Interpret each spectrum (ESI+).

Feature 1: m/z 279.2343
67.054 87 C5H7+
69.068 7 C5H9+
79.055 8 C6H7+
81.070 100 C6H9+ (C12H22O2 lost)
82.073 6
83.049 6
83.083 7
93.070 11 C7H9+ (C11H22O2 lost)
95.085 97 C7H11+ (C11H20O2 lost)
96.088 6
97.102 5 C7H13+ (C11H18O2 lost)
105.070 6 C8H9+ (C10H22O2 lost)
107.086 11 C8H11+ (C10H20O2 lost)
109.101 58 C8H13+ (C10H18O2 lost)
121.100 7 C9H13+ (C9H18O2 lost)
123.117 26 C9H15+ (C9H16O2 lost)
137.132 7 C10H17+ (C8H14O2 lost)
149.135 6
Call: C18H30O2, seen as [M+H]+: FA 18:3. Double-bond position and branching are not determined. RT 1145 s.

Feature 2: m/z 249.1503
79.054 2
81.034 4 C5H5O+ (C10H16O2 lost)
81.070 3
83.049 100 C5H7O+ (C10H14O2 lost)
84.053 5
93.070 2
95.013 44 C5H3O2+ (C10H18O lost)
105.072 3
109.063 4 C7H9O+ (C8H12O2 lost)
119.086 6 C9H11+ (C6H10O3 lost)
121.101 4
123.082 3
129.070 2
133.065 6 C9H9O+ (C6H12O2 lost)
147.080 12 C10H11O+ (C5H10O2 lost)
151.075 32 C9H11O2+ (C6H10O lost)
152.077 2
Call: Ion C15H21O3+, likely [M+H]+ of C15H20O3; structure open. (p = 0.93). RT 1062 s.
Ranked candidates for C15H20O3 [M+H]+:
- Dehydrongaione, CC(C)=CC(=O)CC1(C)CCC(c2ccoc2)O1 (24%)
- 1-(furan-3-yl)-4,8-dimethylnon-7-ene-1,6-dione, CC(C)=CC(=O)CC(C)CCC(=O)c1ccoc1 (8%)
- CC(C)=CC(=O)C1C(C)CCC1(O)c1ccoc1 (7%)
- other (61%)

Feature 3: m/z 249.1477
81.033 4
81.070 4
83.049 100 C5H7O+ (C10H14O2 lost)
84.054 4
91.054 2
95.013 47 C5H3O2+ (C10H18O lost)
96.016 2
105.070 3
109.065 6 C7H9O+ (C8H12O2 lost)
119.086 5 C9H11+ (C6H10O3 lost)
121.102 5 C9H13+ (C6H8O3 lost)
123.081 4
129.068 3
133.065 5 C9H9O+ (C6H12O2 lost)
147.081 11 C10H11O+ (C5H10O2 lost)
148.084 2
151.076 33 C9H11O2+ (C6H10O lost)
152.078 4
Call: Ion C15H21O3+, likely [M+H]+ of C15H20O3; structure open. (p = 0.93). RT 1047 s.
Ranked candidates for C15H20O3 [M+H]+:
- Dehydrongaione, CC(C)=CC(=O)CC1(C)CCC(c2ccoc2)O1 (24%)
- 1-(furan-3-yl)-4,8-dimethylnon-7-ene-1,6-dione, CC(C)=CC(=O)CC(C)CCC(=O)c1ccoc1 (8%)
- CC(C)=CC(=O)C1C(C)CCC1(O)c1ccoc1 (7%)
- other (61%)

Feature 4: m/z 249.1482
79.051 4
81.035 2
81.070 4 C6H9+ (C9H12O3 lost)
83.049 100 C5H7O+ (C10H14O2 lost)
84.053 8
93.068 5
95.012 50 C5H3O2+ (C10H18O lost)
105.066 3
109.064 7 C7H9O+ (C8H12O2 lost)
119.085 6 C9H11+ (C6H10O3 lost)
121.027 3
121.101 7 C9H13+ (C6H8O3 lost)
123.079 2
129.071 4 C10H9+ (C5H12O3 lost)
133.064 5 C9H9O+ (C6H12O2 lost)
147.081 11 C10H11O+ (C5H10O2 lost)
151.076 24 C9H11O2+ (C6H10O lost)
152.082 2
Call: Ion C15H21O3+, likely [M+H]+ of C15H20O3; structure open. (p = 0.93). RT 1241 s.
Ranked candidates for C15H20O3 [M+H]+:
- Dehydrongaione, CC(C)=CC(=O)CC1(C)CCC(c2ccoc2)O1 (24%)
- 1-(furan-3-yl)-4,8-dimethylnon-7-ene-1,6-dione, CC(C)=CC(=O)CC(C)CCC(=O)c1ccoc1 (8%)
- CC(C)=CC(=O)C1C(C)CCC1(O)c1ccoc1 (7%)
- other (61%)

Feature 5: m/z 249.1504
79.054 5 C6H7+ (C9H14O3 lost)
81.033 2
81.068 4
83.049 100 C5H7O+ (C10H14O2 lost)
84.051 5
91.056 2
93.070 2
95.013 51 C5H3O2+ (C10H18O lost)
96.015 3
105.072 3
109.063 6 C7H9O+ (C8H12O2 lost)
119.084 6 C9H11+ (C6H10O3 lost)
121.102 6 C9H13+ (C6H8O3 lost)
129.071 3
133.066 7 C9H9O+ (C6H12O2 lost)
147.081 13 C10H11O+ (C5H10O2 lost)
148.087 2
151.075 29 C9H11O2+ (C6H10O lost)
Call: Ion C15H21O3+, likely [M+H]+ of C15H20O3; structure open. (p = 0.93). RT 1226 s.
Ranked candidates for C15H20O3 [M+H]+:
- Dehydrongaione, CC(C)=CC(=O)CC1(C)CCC(c2ccoc2)O1 (24%)
- 1-(furan-3-yl)-4,8-dimethylnon-7-ene-1,6-dione, CC(C)=CC(=O)CC(C)CCC(=O)c1ccoc1 (8%)
- CC(C)=CC(=O)C1C(C)CCC1(O)c1ccoc1 (7%)
- other (61%)

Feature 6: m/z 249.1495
79.053 3
81.036 4
81.070 3
83.049 100 C5H7O+ (C10H14O2 lost)
84.053 5
91.054 3
93.069 4
95.013 56 C5H3O2+ (C10H18O lost)
96.019 3
105.072 3
109.064 6 C7H9O+ (C8H12O2 lost)
119.084 3
121.100 5 C9H13+ (C6H8O3 lost)
123.082 2
133.065 7 C9H9O+ (C6H12O2 lost)
147.080 15 C10H11O+ (C5H10O2 lost)
151.075 31 C9H11O2+ (C6H10O lost)
152.082 2
Call: Ion C15H21O3+, likely [M+H]+ of C15H20O3; structure open. (p = 0.93). RT 1126 s.
Ranked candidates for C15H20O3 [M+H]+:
- Dehydrongaione, CC(C)=CC(=O)CC1(C)CCC(c2ccoc2)O1 (24%)
- 1-(furan-3-yl)-4,8-dimethylnon-7-ene-1,6-dione, CC(C)=CC(=O)CC(C)CCC(=O)c1ccoc1 (8%)
- CC(C)=CC(=O)C1C(C)CCC1(O)c1ccoc1 (7%)
- other (61%)

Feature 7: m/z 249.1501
79.053 3
81.033 4
81.069 3
83.049 100 C5H7O+ (C10H14O2 lost)
84.052 6
91.056 3
93.070 2
95.013 40 C5H3O2+ (C10H18O lost)
96.016 3
105.069 5 C8H9+ (C7H12O3 lost)
109.064 6 C7H9O+ (C8H12O2 lost)
119.085 3
121.101 5 C9H13+ (C6H8O3 lost)
123.082 3
133.064 5 C9H9O+ (C6H12O2 lost)
147.080 12 C10H11O+ (C5H10O2 lost)
151.076 28 C9H11O2+ (C6H10O lost)
152.079 3
Call: Ion C15H21O3+, likely [M+H]+ of C15H20O3; structure open. (p = 0.93). RT 1134 s.
Ranked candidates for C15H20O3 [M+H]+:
- Dehydrongaione, CC(C)=CC(=O)CC1(C)CCC(c2ccoc2)O1 (24%)
- 1-(furan-3-yl)-4,8-dimethylnon-7-ene-1,6-dione, CC(C)=CC(=O)CC(C)CCC(=O)c1ccoc1 (8%)
- CC(C)=CC(=O)C1C(C)CCC1(O)c1ccoc1 (7%)
- other (61%)

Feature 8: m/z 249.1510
79.054 3
81.033 4 C5H5O+ (C10H16O2 lost)
81.070 4 C6H9+ (C9H12O3 lost)
83.049 100 C5H7O+ (C10H14O2 lost)
84.052 6
91.053 3
93.070 3
95.012 48 C5H3O2+ (C10H18O lost)
105.068 5
109.064 6 C7H9O+ (C8H12O2 lost)
119.083 3
121.028 2
121.099 4
123.081 3
133.064 5 C9H9O+ (C6H12O2 lost)
147.079 13 C10H11O+ (C5H10O2 lost)
151.076 31 C9H11O2+ (C6H10O lost)
152.079 4
Call: Ion C15H21O3+, likely [M+H]+ of C15H20O3; structure open. (p = 0.93). RT 1060 s.
Ranked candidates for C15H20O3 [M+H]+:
- Dehydrongaione, CC(C)=CC(=O)CC1(C)CCC(c2ccoc2)O1 (24%)
- 1-(furan-3-yl)-4,8-dimethylnon-7-ene-1,6-dione, CC(C)=CC(=O)CC(C)CCC(=O)c1ccoc1 (8%)
- CC(C)=CC(=O)C1C(C)CCC1(O)c1ccoc1 (7%)
- other (61%)

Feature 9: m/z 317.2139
69.043 9
81.072 6
83.049 100 C5H7O+
84.052 5
95.083 6
107.083 5
125.054 5
147.113 5
152.104 7
155.085 7 C12H11+ (C8H18O3 lost)
165.093 4
165.136 4
193.119 5
201.124 7
202.125 6
219.137 60 C14H19O2+ (C6H10O lost)
220.139 12
299.202 10 C20H27O2+ (H2O lost)
Call: Composition C20H29O3+; not identified further. (p = 0.94). RT 1049 s.

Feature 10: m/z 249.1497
79.052 2
81.033 3
81.069 3
83.049 100 C5H7O+ (C10H14O2 lost)
84.053 6
91.053 3
93.069 3
95.012 55 C5H3O2+ (C10H18O lost)
96.017 4
105.072 3
107.046 2
109.063 8 C7H9O+ (C8H12O2 lost)
119.084 6 C9H11+ (C6H10O3 lost)
121.100 6 C9H13+ (C6H8O3 lost)
129.066 4
133.065 5 C9H9O+ (C6H12O2 lost)
147.080 17 C10H11O+ (C5H10O2 lost)
151.075 31 C9H11O2+ (C6H10O lost)
Call: Ion C15H21O3+, likely [M+H]+ of C15H20O3; structure open. (p = 0.93). RT 1154 s.
Ranked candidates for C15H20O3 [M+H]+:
- Dehydrongaione, CC(C)=CC(=O)CC1(C)CCC(c2ccoc2)O1 (24%)
- 1-(furan-3-yl)-4,8-dimethylnon-7-ene-1,6-dione, CC(C)=CC(=O)CC(C)CCC(=O)c1ccoc1 (8%)
- CC(C)=CC(=O)C1C(C)CCC1(O)c1ccoc1 (7%)
- other (61%)

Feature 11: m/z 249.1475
69.032 2
81.033 5 C5H5O+ (C10H16O2 lost)
81.070 4
83.049 100 C5H7O+ (C10H14O2 lost)
84.051 4
91.053 4 C7H7+ (C8H14O3 lost)
93.069 2
95.013 49 C5H3O2+ (C10H18O lost)
96.017 4
105.071 4
109.066 4
119.084 5 C9H11+ (C6H10O3 lost)
121.100 5 C9H13+ (C6H8O3 lost)
123.082 3
129.071 3
133.066 5
147.079 18 C10H11O+ (C5H10O2 lost)
151.075 26 C9H11O2+ (C6H10O lost)
Call: Ion C15H21O3+, likely [M+H]+ of C15H20O3; structure open. (p = 0.93). RT 1242 s.
Ranked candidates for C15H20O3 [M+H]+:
- Dehydrongaione, CC(C)=CC(=O)CC1(C)CCC(c2ccoc2)O1 (24%)
- 1-(furan-3-yl)-4,8-dimethylnon-7-ene-1,6-dione, CC(C)=CC(=O)CC(C)CCC(=O)c1ccoc1 (8%)
- CC(C)=CC(=O)C1C(C)CCC1(O)c1ccoc1 (7%)
- other (61%)

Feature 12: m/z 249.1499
79.054 2
81.034 4 C5H5O+ (C10H16O2 lost)
81.070 2
83.049 100 C5H7O+ (C10H14O2 lost)
84.052 5
91.055 2
95.013 44 C5H3O2+ (C10H18O lost)
96.017 3
105.069 7 C8H9+ (C7H12O3 lost)
109.065 5 C7H9O+ (C8H12O2 lost)
119.086 4
121.101 4
123.081 4 C8H11O+ (C7H10O2 lost)
129.069 2
133.066 4 C9H9O+ (C6H12O2 lost)
147.082 11 C10H11O+ (C5H10O2 lost)
151.075 30 C9H11O2+ (C6H10O lost)
152.079 3
Call: Ion C15H21O3+, likely [M+H]+ of C15H20O3; structure open. (p = 0.93). RT 1057 s.
Ranked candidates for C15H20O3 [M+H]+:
- Dehydrongaione, CC(C)=CC(=O)CC1(C)CCC(c2ccoc2)O1 (24%)
- 1-(furan-3-yl)-4,8-dimethylnon-7-ene-1,6-dione, CC(C)=CC(=O)CC(C)CCC(=O)c1ccoc1 (8%)
- CC(C)=CC(=O)C1C(C)CCC1(O)c1ccoc1 (7%)
- other (61%)

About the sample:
Organisms in the study include: Myoporeae, Eremophila, Bontia daphnoides, Myoporum
MS platform: micrOTOF-Q II
Material: leaf extract
Title: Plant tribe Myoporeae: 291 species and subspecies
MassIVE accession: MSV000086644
